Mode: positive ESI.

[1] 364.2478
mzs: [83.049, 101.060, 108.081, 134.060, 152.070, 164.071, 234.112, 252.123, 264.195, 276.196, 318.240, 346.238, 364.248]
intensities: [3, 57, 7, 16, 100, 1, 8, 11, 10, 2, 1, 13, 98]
annotation: [null, "C5H9O2+", "C7H10N+", "C8H8NO+", "C8H10NO2+", null, "C13H16NO3+ (loss of C8H18O)", "C13H18NO4+ (loss of C8H16)", "C16H26NO2+ (loss of C5H8O2)", null, null, "C21H32NO3+ (loss of H2O)", "C21H34NO4+ (precursor)"]
Result: Likely formula C21H33NO4 ([M+H]+, ion C21H34NO4+). Likely class: Benzene and substituted derivatives. Confidence 0.94. Elutes at 346 s.

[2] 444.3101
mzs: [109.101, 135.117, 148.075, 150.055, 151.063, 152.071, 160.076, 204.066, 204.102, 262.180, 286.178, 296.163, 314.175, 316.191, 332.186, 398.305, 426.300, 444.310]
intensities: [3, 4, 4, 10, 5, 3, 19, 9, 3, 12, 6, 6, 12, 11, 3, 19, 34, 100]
annotation: ["C8H13+", "C10H15+", "C9H10NO+", "C8H8NO2+", "C8H9NO2+•", "C8H10NO2+", "C10H10NO+", "C11H10NO3+", "C12H14NO2+", "C16H24NO2+ (loss of C11H18O2)", "C18H24NO2+ (loss of C9H18O2)", null, "C19H24NO3+ (loss of C8H18O)", "C19H26NO3+ (loss of C8H16O)", "C19H26NO4+ (loss of C8H16)", "C26H40NO2+ (loss of CH2O2)", "C27H40NO3+ (loss of H2O)", "C27H42NO4+ (precursor)"]
Result: Ion formula C27H42NO4+; adduct and structure open. Confidence 1.00. Elutes at 371 s.

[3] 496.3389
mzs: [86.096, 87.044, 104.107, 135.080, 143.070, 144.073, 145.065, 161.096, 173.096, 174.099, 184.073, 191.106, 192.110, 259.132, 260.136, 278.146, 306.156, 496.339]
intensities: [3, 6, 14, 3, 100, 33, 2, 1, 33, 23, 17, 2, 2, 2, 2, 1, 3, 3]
annotation: [null, "C4H7O2+", "C5H14NO+", null, "C7H11O3+", null, null, null, "C12H13O+", null, "C5H15NO4P+", null, null, null, null, null, null, "C24H51NO7P+ (precursor)"]
Result: Ion formula C24H51NO7P+; adduct and structure open. Likely class: Glycerophospholipids. Confidence 1.00. Elutes at 301 s.

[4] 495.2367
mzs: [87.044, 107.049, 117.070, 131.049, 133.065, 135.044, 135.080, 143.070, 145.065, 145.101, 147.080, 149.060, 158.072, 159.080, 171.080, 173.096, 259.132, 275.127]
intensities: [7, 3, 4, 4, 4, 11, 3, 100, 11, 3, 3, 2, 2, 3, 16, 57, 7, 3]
annotation: ["C4H7O2+", null, null, "C9H7O+", "C9H9O+", "C8H7O2+", null, "C7H11O3+", "C10H9O+", null, null, null, null, null, "C12H11O+", "C12H13O+", "C16H19O3+", null]
Result: Ion formula C29H35O7+; adduct and structure open. Likely class: Benzene and substituted derivatives. Confidence 1.00. Elutes at 314 s.

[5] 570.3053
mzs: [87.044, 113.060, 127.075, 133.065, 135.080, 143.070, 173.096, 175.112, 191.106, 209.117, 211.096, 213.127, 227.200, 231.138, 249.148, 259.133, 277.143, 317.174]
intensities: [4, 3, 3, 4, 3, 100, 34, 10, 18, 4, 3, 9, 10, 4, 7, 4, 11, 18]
annotation: ["C4H7O2+", null, null, null, null, "C7H11O3+", "C12H13O+", "C12H15O+", "C12H15O2+", null, null, "C15H17O+", "C14H27O2+", "C15H19O2+", "C15H21O3+", "C16H19O3+", "C16H21O4+", "C19H25O4+"]
Result: Likely formula C32H40O8 ([M+NH4]+, ion C32H44NO8+). Likely class: Benzene and substituted derivatives. Confidence 0.97. Elutes at 327 s.

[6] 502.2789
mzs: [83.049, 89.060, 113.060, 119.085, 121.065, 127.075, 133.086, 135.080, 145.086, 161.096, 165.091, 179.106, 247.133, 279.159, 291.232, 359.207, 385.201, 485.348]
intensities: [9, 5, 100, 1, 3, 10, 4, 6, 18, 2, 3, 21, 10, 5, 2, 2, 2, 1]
annotation: ["C5H7O+", null, "C6H9O2+", null, null, "C7H11O2+", null, "C9H11O+", "C7H13O3+", null, null, "C11H15O2+", "C15H19O3+", "C16H23O4+", null, null, null, null]
Result: Likely formula C28H36O7 ([M+NH4]+, ion C28H40NO7+). Confidence 0.97. Elutes at 339 s.

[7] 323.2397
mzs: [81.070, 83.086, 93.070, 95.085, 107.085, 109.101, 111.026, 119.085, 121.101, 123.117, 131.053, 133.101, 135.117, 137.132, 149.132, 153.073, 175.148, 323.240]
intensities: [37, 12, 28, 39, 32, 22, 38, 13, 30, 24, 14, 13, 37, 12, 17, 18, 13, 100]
annotation: ["C6H9+", "C6H11+", "C7H9+", "C7H11+", "C8H11+", "C8H13+", "C6H7S+", "C9H11+", "C9H13+", "C9H15+", "C6H11OS+ (loss of C14H24)", "C10H13+ (loss of C10H22OS)", "C10H15+ (loss of C10H20OS)", "C10H17+ (loss of C10H18OS)", "C11H17+ (loss of C9H18OS)", "C9H13S+ (loss of C11H22O)", "C13H19+ (loss of C7H16OS)", "C20H35OS+ (precursor)"]
Result: Formula only (level 4): C20H34OS, [M+H]+. Elutes at 352 s.

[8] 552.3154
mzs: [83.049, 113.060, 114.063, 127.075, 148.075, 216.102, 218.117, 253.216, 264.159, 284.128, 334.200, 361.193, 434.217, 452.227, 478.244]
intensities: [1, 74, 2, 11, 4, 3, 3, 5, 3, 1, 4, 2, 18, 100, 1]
annotation: [null, "C6H9O2+", null, "C7H11O2+", null, null, null, "C16H29O2+", null, null, null, null, "C23H32NO7+ (loss of C6H14O2)", "C23H34NO8+ (loss of C6H12O)", null]
Result: Ion formula C29H46NO9+; adduct and structure open. Confidence 0.95. Elutes at 343 s.

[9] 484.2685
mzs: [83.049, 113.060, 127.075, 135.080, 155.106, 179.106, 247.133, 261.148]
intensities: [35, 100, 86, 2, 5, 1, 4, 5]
annotation: ["C5H7O+", "C6H9O2+", "C7H11O2+", null, "C9H15O2+", null, "C15H19O3+", "C16H21O3+"]
Result: Likely formula C28H34O6 ([M+NH4]+, ion C28H38NO6+). Likely class: Benzene and substituted derivatives. Confidence 0.99. Elutes at 369 s.
Candidates for C28H34O6 [M+NH4]+, with the chance of each: C=C(C)C(=O)OCCOc1ccc(C(C)(C)c2ccc(OCCOC(=O)C(C)=CC)cc2)cc1 (in silico), p=0.19; other, p=0.81

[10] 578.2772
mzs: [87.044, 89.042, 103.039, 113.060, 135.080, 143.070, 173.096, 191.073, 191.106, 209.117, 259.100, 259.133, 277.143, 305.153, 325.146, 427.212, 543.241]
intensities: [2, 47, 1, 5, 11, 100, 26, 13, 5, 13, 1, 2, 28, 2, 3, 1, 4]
annotation: [null, "C4H9S+", null, "C6H9O2+", "C9H11O+", "C7H11O3+", "C12H13O+", "C8H15O3S+", "C12H15O2+", "C12H17O3+", null, null, "C16H21O4+", null, null, null, null]
Result: Likely formula C30H40O8S ([M+NH4]+, ion C30H44NO8S+). Likely class: Benzene and substituted derivatives. Confidence 0.97. Elutes at 318 s.
Candidates for C30H40O8S [M+NH4]+, with the chance of each: C=C(C)C(=O)OCC(O)COc1ccc(C(C)(C)c2ccc(OCC(O)COC(=O)C(C)(C)SC)cc2)cc1 (in silico), p=0.12; other, p=0.88

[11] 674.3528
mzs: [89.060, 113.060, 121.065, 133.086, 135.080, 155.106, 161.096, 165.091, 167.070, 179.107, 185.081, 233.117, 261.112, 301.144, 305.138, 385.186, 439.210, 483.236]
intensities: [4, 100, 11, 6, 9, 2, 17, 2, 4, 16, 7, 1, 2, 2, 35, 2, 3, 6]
annotation: [null, "C6H9O2+", "C8H9O+", "C6H13O3+", "C9H11O+", null, "C11H13O+", null, null, "C11H15O2+", "C9H13O4+", null, null, null, "C17H21O5+", null, null, "C28H35O7+ (loss of C8H17NO4)"]
Result: Likely formula C36H48O11 ([M+NH4]+, ion C36H52NO11+). Confidence 0.91. Elutes at 325 s.

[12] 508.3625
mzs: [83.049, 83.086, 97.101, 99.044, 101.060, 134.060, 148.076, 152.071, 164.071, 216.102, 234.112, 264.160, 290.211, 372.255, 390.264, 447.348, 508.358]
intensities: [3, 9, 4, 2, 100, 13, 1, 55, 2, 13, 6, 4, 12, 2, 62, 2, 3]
annotation: [null, "C6H11+", null, null, "C5H9O2+", "C8H8NO+", null, "C8H10NO2+", null, "C13H14NO2+", "C13H16NO3+", null, "C18H28NO2+", null, "C23H36NO4+ (loss of C6H14O2)", null, "C29H50NO6+ (precursor)"]
Result: Ion formula C29H50NO6+; adduct and structure open. Confidence 0.97. Elutes at 372 s.

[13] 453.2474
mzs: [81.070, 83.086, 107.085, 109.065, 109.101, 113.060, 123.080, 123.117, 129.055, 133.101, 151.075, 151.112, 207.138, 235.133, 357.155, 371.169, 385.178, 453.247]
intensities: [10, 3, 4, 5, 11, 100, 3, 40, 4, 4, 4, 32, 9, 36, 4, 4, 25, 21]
annotation: ["C6H9+", null, "C8H11+", "C7H9O+", "C8H13+", "C6H9O2+", null, "C9H15+", "C6H9O3+", "C10H13+", null, "C10H15O+", "C13H19O2+", "C14H19O3+", null, "C18H27O8+ (loss of C6H10)", null, "C24H37O8+ (precursor)"]
Result: Ion formula C24H37O8+; adduct and structure open. Confidence 0.95. Elutes at 333 s.

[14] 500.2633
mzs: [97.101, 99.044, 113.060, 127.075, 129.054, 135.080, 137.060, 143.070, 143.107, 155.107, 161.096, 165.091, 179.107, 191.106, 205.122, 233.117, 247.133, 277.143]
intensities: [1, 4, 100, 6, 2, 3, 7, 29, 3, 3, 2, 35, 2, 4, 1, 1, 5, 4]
annotation: [null, "C5H7O2+", "C6H9O2+", "C7H11O2+", null, null, "C8H9O2+", "C7H11O3+", null, null, null, "C10H13O2+", null, "C12H15O2+", null, null, "C15H19O3+", "C16H21O4+"]
Result: Likely formula C28H34O7 ([M+NH4]+, ion C28H38NO7+). Likely class: Benzene and substituted derivatives. Confidence 0.96. Elutes at 341 s.
Candidates for C28H34O7 [M+NH4]+, with the chance of each: C=C(C)C(=O)OCCOc1ccc(C(C)(C)c2ccc(OCC(O)COC(=O)C(=C)C)cc2)cc1, p=0.14; C=C(C)C(=O)OCCOc1ccc(C(C)(C)c2ccc(OCCOC(=O)C(=C)COC)cc2)cc1 (in silico), p=0.06; other, p=0.80

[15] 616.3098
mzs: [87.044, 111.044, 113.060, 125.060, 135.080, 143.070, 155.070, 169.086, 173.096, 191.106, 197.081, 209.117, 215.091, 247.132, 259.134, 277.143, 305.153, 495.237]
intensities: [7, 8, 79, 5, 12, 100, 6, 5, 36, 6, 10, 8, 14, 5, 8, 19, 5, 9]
annotation: ["C4H7O2+", "C6H7O2+", "C6H9O2+", "C7H9O2+", "C9H11O+", "C7H11O3+", "C8H11O3+", "C9H13O3+", "C12H13O+", "C12H15O2+", "C10H13O4+", "C12H17O3+", "C10H15O5+", "C15H19O3+", null, "C16H21O4+", "C21H21O2+", "C29H35O7+ (loss of C4H11NO3)"]
Result: Likely formula C33H42O10 ([M+NH4]+, ion C33H46NO10+). Likely class: Benzene and substituted derivatives. Confidence 0.93. Elutes at 317 s.

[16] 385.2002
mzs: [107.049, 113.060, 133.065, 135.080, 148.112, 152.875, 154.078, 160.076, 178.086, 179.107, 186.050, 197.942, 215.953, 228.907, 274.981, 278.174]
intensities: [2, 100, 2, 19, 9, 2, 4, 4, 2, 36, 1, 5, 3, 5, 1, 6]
annotation: [null, "C6H9O2+", null, "C9H11O+", null, null, null, null, null, "C11H15O2+", null, null, null, null, null, null]
Result: Likely formula C23H28O5 ([M+H]+, ion C23H29O5+). Likely class: Benzene and substituted derivatives. Confidence 0.97. Elutes at 301 s.
Candidates for C23H28O5 [M+H]+, with the chance of each: C=C(C)C(=O)OCCOc1ccc(C(C)(C)c2ccc(OCCO)cc2)cc1 (in silico), p=0.19; other, p=0.81

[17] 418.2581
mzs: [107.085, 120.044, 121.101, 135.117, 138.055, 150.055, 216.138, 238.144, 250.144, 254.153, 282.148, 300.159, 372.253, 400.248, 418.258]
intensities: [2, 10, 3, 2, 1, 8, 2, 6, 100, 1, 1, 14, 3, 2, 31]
annotation: [null, "C7H6NO+", null, null, null, "C8H8NO2+", null, "C13H20NO3+ (loss of C11H16O2)", "C14H20NO3+ (loss of C10H16O2)", null, null, "C18H22NO3+ (loss of C6H14O2)", null, null, "C24H36NO5+ (precursor)"]
Result: Likely formula C24H35NO5 ([M+H]+, ion C24H36NO5+). Confidence 0.87. Elutes at 323 s.

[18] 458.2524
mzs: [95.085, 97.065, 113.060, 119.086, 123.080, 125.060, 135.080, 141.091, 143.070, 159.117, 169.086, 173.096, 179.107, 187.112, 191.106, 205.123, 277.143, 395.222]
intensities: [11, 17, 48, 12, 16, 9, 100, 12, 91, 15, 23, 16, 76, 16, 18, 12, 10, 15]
annotation: ["C7H11+", "C6H9O+", "C6H9O2+", "C9H11+", "C8H11O+", "C7H9O2+", "C9H11O+", "C8H13O2+", "C7H11O3+", "C12H15+", "C9H13O3+", "C12H13O+", "C11H15O2+", "C13H15O+", "C12H15O2+", "C13H17O2+", "C16H21O4+ (loss of C10H15NO2)", "C25H31O4+ (loss of CH5NO2)"]
Result: Likely formula C26H32O6 ([M+NH4]+, ion C26H36NO6+). Likely class: Benzene and substituted derivatives. Confidence 0.95. Elutes at 291 s.

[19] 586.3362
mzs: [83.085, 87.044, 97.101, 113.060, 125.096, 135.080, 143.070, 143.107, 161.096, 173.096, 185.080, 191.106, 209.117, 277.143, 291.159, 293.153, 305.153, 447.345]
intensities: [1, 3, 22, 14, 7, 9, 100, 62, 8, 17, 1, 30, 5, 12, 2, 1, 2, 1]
annotation: [null, null, "C7H13+", "C6H9O2+", "C8H13O+", "C9H11O+", "C7H11O3+", "C8H15O2+", "C11H13O+", "C12H13O+", null, "C12H15O2+", "C12H17O3+", "C16H21O4+", null, null, null, null]
Result: Likely formula C33H44O8 ([M+NH4]+, ion C33H48NO8+). Likely class: Benzene and substituted derivatives. Confidence 0.98. Elutes at 343 s.

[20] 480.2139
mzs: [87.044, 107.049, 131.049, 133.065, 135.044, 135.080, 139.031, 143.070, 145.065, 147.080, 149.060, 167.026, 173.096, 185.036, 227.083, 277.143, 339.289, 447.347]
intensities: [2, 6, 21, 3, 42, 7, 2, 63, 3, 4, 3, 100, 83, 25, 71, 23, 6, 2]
annotation: [null, "C7H7O+", "C9H7O+", null, "C8H7O2+", "C9H11O+", null, "C7H11O3+", null, null, null, "C9H8ClO+", "C12H13O+", "C9H10ClO2+", "C12H16ClO2+", "C16H21O4+", null, null]
Result: Likely formula C25H31ClO6 ([M+NH4]+, ion C25H35ClNO6+). Likely class: Benzene and substituted derivatives. Confidence 0.97. Elutes at 307 s.
Candidates for C25H31ClO6 [M+NH4]+, with the chance of each: C=C(C)C(=O)OCC(O)COc1ccc(C(C)(C)c2ccc(OCC(O)CCl)cc2)cc1 (in silico), p=0.22; other, p=0.78

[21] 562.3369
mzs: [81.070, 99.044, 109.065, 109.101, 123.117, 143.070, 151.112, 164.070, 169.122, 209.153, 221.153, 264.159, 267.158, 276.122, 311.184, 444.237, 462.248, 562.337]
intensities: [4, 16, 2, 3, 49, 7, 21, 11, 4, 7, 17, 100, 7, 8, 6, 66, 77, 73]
annotation: [null, "C5H7O2+", null, null, "C9H15+", "C7H11O3+", "C10H15O+", "C9H10NO2+", null, "C13H21O2+", "C14H21O2+", "C15H22NO3+", "C15H23O4+", "C15H18NO4+", "C17H27O5+", "C25H34NO6+ (loss of C6H14O2)", "C25H36NO7+ (loss of C6H12O)", "C31H48NO8+ (precursor)"]
Result: Ion formula C31H48NO8+; adduct and structure open. Confidence 0.90. Elutes at 345 s.

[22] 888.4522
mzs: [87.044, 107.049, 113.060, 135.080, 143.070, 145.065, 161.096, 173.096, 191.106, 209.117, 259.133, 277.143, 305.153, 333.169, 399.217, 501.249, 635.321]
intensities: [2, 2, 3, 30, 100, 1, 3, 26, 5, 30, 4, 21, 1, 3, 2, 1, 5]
annotation: [null, null, null, "C9H11O+", "C7H11O3+", null, null, "C12H13O+", "C12H15O2+", "C12H17O3+", "C16H19O3+", "C16H21O4+", null, null, null, null, "C37H47O9+"]
Result: Likely formula C50H62O13 ([M+NH4]+, ion C50H66NO13+). Likely class: Benzene and substituted derivatives. Confidence 0.90. Elutes at 336 s.
Candidates for C50H62O13 [M+NH4]+, with the chance of each: C=C(C)C(=O)OCC(O)COc1ccc(C(C)(C)c2ccc(OCC(O)COCC(O)COc3ccc(C(C)(C)c4ccc(OCC(O)COC(=O)C(=C)C)cc4)cc3)cc2)cc1 (in silico), p=0.16; CC=CC(=O)OCC(O)COc1ccc(C(C)(C)c2ccc(OCC(O)COCC(O)COc3ccc(C(C)(C)c4ccc(OCC(O)COC(=O)C=CC)cc4)cc3)cc2)cc1 (in silico), p=0.05; other, p=0.79

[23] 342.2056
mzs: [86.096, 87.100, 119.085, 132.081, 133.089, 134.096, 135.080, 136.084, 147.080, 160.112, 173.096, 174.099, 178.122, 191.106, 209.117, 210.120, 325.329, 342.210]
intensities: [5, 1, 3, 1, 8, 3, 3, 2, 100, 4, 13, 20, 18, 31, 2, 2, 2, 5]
annotation: ["C5H12N+", null, null, null, null, null, null, null, "C10H11O+ (loss of C11H17NO2)", "C11H14N+ (loss of C10H14O3)", "C12H13O+ (loss of C9H15NO2)", null, "C11H16NO+ (loss of C10H12O2)", "C12H15O2+ (loss of C9H13NO)", null, null, null, "C21H28NO3+ (precursor)"]
Result: Ion formula C21H28NO3+; adduct and structure open. Likely class: Benzene and substituted derivatives. Confidence 0.97. Elutes at 304 s.

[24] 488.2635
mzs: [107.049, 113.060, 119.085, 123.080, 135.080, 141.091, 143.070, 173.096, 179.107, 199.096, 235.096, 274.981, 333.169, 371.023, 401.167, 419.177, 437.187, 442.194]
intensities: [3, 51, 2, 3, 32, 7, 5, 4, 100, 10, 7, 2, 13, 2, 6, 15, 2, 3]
annotation: [null, "C6H9O2+", null, null, "C9H11O+", "C8H13O2+", "C7H11O3+", null, "C11H15O2+", "C10H15O4+", "C13H15O4+", null, "C19H25O5+ (loss of C8H13NO2)", null, null, null, null, null]
Result: Likely formula C27H34O7 ([M+NH4]+, ion C27H38NO7+). Likely class: Benzene and substituted derivatives. Confidence 0.96. Elutes at 292 s.

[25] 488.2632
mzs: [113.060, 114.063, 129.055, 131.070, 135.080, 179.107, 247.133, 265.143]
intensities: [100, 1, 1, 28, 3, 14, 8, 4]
annotation: ["C6H9O2+", null, null, "C6H11O3+", null, "C11H15O2+", "C15H19O3+", null]
Result: Likely formula C27H34O7 ([M+NH4]+, ion C27H38NO7+). Likely class: Benzene and substituted derivatives. Confidence 0.98. Elutes at 317 s.

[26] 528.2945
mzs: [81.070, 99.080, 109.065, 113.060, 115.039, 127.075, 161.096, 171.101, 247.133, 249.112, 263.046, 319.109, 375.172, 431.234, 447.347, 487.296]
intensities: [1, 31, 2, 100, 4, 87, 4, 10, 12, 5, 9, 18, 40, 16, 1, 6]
annotation: [null, "C6H11O+", null, "C6H9O2+", null, "C7H11O2+", null, "C9H15O3+", "C15H19O3+", "C14H17O4+", null, null, null, null, null, null]
Result: Likely formula C30H38O7 ([M+NH4]+, ion C30H42NO7+). Likely class: Benzene and substituted derivatives. Confidence 0.98. Elutes at 356 s.

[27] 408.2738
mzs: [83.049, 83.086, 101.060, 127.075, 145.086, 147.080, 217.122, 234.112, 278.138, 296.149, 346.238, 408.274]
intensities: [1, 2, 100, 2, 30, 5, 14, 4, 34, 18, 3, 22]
annotation: [null, null, "C5H9O2+", null, "C7H13O3+", "C10H11O+", "C14H17O2+ (loss of C9H21NO3)", null, "C15H20NO4+ (loss of C8H18O)", "C15H22NO5+ (loss of C8H16)", null, "C23H38NO5+ (precursor)"]
Result: Ion formula C23H38NO5+; adduct and structure open. Confidence 0.99. Elutes at 347 s.

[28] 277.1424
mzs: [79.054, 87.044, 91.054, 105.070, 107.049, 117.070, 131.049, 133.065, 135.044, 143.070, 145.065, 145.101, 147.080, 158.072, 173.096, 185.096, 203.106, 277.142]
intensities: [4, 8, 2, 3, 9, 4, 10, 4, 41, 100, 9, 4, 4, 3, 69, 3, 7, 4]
annotation: [null, "C4H7O2+ (loss of C12H14O2)", null, null, "C7H7O+ (loss of C9H14O3)", null, "C9H7O+ (loss of C7H14O3)", "C9H9O+ (loss of C7H12O3)", "C8H7O2+ (loss of C8H14O2)", "C7H11O3+ (loss of C9H10O)", "C10H9O+ (loss of C6H12O3)", null, null, null, "C12H13O+ (loss of C4H8O3)", null, "C13H15O2+ (loss of C3H6O2)", "C16H21O4+ (precursor)"]
Result: Ion formula probably C16H21O4+. Possibly formed in the source. Confidence 0.53. Elutes at 315 s.

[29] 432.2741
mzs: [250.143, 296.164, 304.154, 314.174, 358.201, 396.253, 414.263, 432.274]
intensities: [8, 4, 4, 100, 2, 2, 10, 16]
annotation: ["C14H20NO3+ (loss of C11H18O2)", null, "C17H22NO4+ (loss of C8H16O)", "C19H24NO3+ (loss of C6H14O2)", null, null, "C25H36NO4+ (loss of H2O)", "C25H38NO5+ (precursor)"]
Result: Ion formula probably C25H38NO5+. Confidence 0.79. Elutes at 330 s.

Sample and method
Organism: Homo sapiens
Acquired on: Q Exactive
Clinical group: no disease reported
Method: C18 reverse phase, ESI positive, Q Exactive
Extract: methanol-water (1:1)
Material: tooth powder
Title: phase2 1000 teeth
